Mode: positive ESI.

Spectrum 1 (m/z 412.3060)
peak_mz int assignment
412.307 100 precursor
89.060 96
133.086 86
85.029 82 C4H5O2+
239.149 56
83.086 30 C6H11+
93.070 17 C7H9+
107.086 16 C8H11+
121.101 16 C9H13+
377.196 15
81.070 15 C6H9+
95.086 14 C7H11+
158.154 11 C9H20NO+
97.101 11 C7H13+
359.186 10
177.112 10
109.101 10 C8H13+
317.176 10
331.191 9
135.117 9 C10H15+
377.289 9
157.050 9 C7H9O4+
Annotation: acylcarnitine; CAR 16:2;O; C23H41NO5; [M+H]+. Eluted at 8.3 min.

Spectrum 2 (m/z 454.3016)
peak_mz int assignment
131.070 100 C6H11O3+
145.086 73 C7H13O3+
91.039 24 C3H7O3+
77.024 10 C2H5O3+
103.039 4 C4H7O3+
87.081 3
Annotation: C21H44NO9+; most likely C21H40O9 as [M+NH4]+. No structure assigned. Confidence 0.95. Eluted at 8.3 min.

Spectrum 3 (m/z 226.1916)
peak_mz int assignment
130.159 100 C8H20N+
226.192 37 precursor
156.139 11 C9H18NO+
170.129 7 C8H16N3O+
105.034 3
Annotation: C12H24N3O+; most likely C12H23N3O as [M+H]+. No structure assigned. Likely class: Organic carbonic acids and derivatives. Confidence 0.98. Eluted at 8.4 min.
Structure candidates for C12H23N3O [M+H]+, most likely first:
- 11% CCCCN(CCCC)C(=O)NCCC#N (in silico)
- 89% other

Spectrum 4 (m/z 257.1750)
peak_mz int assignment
257.175 100 precursor
95.086 93 C7H11+
81.070 89 C6H9+
147.117 39 C11H15+
85.065 34 C5H9O+
91.054 28 C7H7+
165.128 21 C11H17O+
119.086 20 C9H11+
123.117 15 C9H15+
105.070 15 C8H9+
121.101 15 C9H13+
113.964 13
183.138 12 C11H19O2+
99.081 12 C6H11O+
83.086 11 C6H11+
107.086 11 C8H11+
93.070 10 C7H9+
79.054 10 C6H7+
221.154 9 C14H21O2+
109.101 9 C8H13+
211.149 9
133.101 9 C10H13+
Annotation: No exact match. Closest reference: FA 12:2;O2 ([M+H]+ 229.1434), shifted by +28.0313 (+C2H4). Formula C14H24O4, [M+H]+. The formula is firmer than the structure. Eluted at 8.4 min.

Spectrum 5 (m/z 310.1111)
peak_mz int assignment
293.085 100 C15H17O4S+
156.996 56 C6H5O3S+
251.038 20 C12H11O4S+
109.029 5 C6H5O2+
111.044 5 C6H7O2+
121.040 4
293.173 4
275.164 3
Annotation: Composition C15H20NO4S+; not identified further. Confidence 1.00. Eluted at 9.0 min.

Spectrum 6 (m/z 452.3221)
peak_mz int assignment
255.232 100 C16H31O2+
237.222 65 C16H29O+
219.211 49 C16H27+
135.117 15 C10H15+
149.133 14 C11H17+
163.148 12 C12H19+
81.070 11 C6H9+
121.101 11 C9H13+
97.101 11 C7H13+
83.086 10 C6H11+
95.086 10 C7H11+
139.112 9 C9H15O+
109.101 9 C8H13+
85.101 8 C6H13+
153.128 8 C10H17O+
123.117 8 C9H15+
167.143 7 C11H19O+
125.096 7 C8H13O+
107.086 7 C8H11+
97.065 6 C6H9O+
115.075 6 C6H11O2+
93.070 5 C7H9+
Annotation: C22H46NO8+; most likely C22H42O8 as [M+NH4]+. No structure assigned. Confidence 0.99. Eluted at 9.0 min.

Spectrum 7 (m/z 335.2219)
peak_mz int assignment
335.223 100 precursor
317.211 51 C20H29O3+
185.154 46
95.086 40 C7H11+
81.070 29 C6H9+
299.201 28 C20H27O2+
107.086 26 C8H11+
261.185 26
133.101 25 C10H13+
109.101 23 C8H13+
119.086 23 C9H11+
121.101 23 C9H13+
145.101 21 C11H13+
93.070 21 C7H9+
105.070 19 C8H9+
165.091 19 C10H13O2+
109.065 18 C7H9O+
261.149 18 C16H21O3+
159.117 18 C12H15+
147.117 18 C11H15+
123.081 17 C8H11O+
135.080 16 C9H11O+
Annotation: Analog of 6-Oxocativic acid (CC1=CC(=O)C2C(C)(C)CCCC2(C)C1CCC(C)CC(=O)O); mass difference +13.9793, +O -H2. That gives C20H30O4 ([M+H]+). The formula is firmer than the structure. Eluted at 9.8 min.

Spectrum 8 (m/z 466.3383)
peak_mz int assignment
269.248 100 C17H33O2+
237.222 41 C16H29O+
219.211 37 C16H27+
135.117 18 C10H15+
95.086 17 C7H11+
109.101 17 C8H13+
81.070 15 C6H9+
149.133 13 C11H17+
121.101 13 C9H13+
93.070 13 C7H9+
107.086 12 C8H11+
123.117 11 C9H15+
83.086 10 C6H11+
97.101 10 C7H13+
119.086 8 C9H11+
133.101 8 C10H13+
125.096 7 C8H13O+
163.148 7 C12H19+
111.080 7 C7H11O+
97.065 7 C6H9O+
137.133 6 C10H17+
145.101 6 C11H13+
Annotation: C23H48NO8+; most likely C23H44O8 as [M+NH4]+. No structure assigned. Confidence 0.99. Eluted at 9.9 min.

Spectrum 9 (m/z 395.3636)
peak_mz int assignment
395.364 100 precursor
197.202 53 C12H25N2+
377.353 38 C24H45N2O+
95.086 10 C7H11+
81.070 10 C6H9+
109.101 8 C8H13+
107.086 7 C8H11+
93.070 7 C7H9+
121.101 6 C9H13+
133.101 6 C10H13+
145.101 6 C11H13+
119.086 6 C9H11+
147.117 6 C11H15+
105.070 6 C8H9+
180.175 5 C12H22N+
109.065 5 C7H9O+
135.117 4 C10H15+
123.080 4 C8H11O+
79.054 4 C6H7+
131.086 4 C10H11+
95.049 4 C6H7O+
157.101 4 C12H13+
Annotation: Ion formula probably C24H47N2O2+. Confidence 0.87. Eluted at 10.0 min.

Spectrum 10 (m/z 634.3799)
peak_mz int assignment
227.128 100 C12H19O4+
429.249 65 C22H37O8+
125.096 65 C8H13O+
397.223 51 C21H33O7+
189.112 46 C9H17O4+
97.101 42 C7H13+
415.233 35 C21H35O8+
599.343 32 C31H51O11+
171.102 16 C9H15O3+
203.128 15 C10H19O4+
107.086 15 C8H11+
153.091 13 C9H13O2+
135.080 11 C9H11O+
83.086 10 C6H11+
567.320 10
245.138 9 C12H21O5+
89.060 7 C4H9O2+
79.055 6 C6H7+
93.070 6 C7H9+
81.070 5 C6H9+
109.102 5 C8H13+
143.107 4
Annotation: C31H56NO12+; most likely C31H52O12 as [M+NH4]+. No structure assigned. Confidence 0.99. Eluted at 10.2 min.

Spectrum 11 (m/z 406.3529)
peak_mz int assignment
145.122 100 C8H17O2+
406.347 31
281.245 23
371.248 12
201.149 12 C11H21O3+
95.086 11 C7H11+
109.101 11 C8H13+
81.070 10 C6H9+
133.101 9 C10H13+
107.086 9 C8H11+
93.070 8 C7H9+
329.214 8
121.101 8 C9H13+
119.086 7 C9H11+
123.117 7 C9H15+
343.227 7
297.189 6
105.070 6 C8H9+
111.080 6 C7H11O+
147.117 6 C11H15+
83.086 6 C6H11+
187.112 5
Annotation: Composition C22H48NO5+; not identified further. Another ion of the same compound would help confirm this. Confidence 0.92. Eluted at 10.4 min.

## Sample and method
Source given for the study: environmental samples
Mass spectrometer: Q Exactive
Study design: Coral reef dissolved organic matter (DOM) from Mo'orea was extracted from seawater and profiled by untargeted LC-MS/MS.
Setting: coral reef, Mo'orea
Material: seawater DOM (PPL extract)
Method: Q Exactive LC-MS/MS, PPL extract
Dataset: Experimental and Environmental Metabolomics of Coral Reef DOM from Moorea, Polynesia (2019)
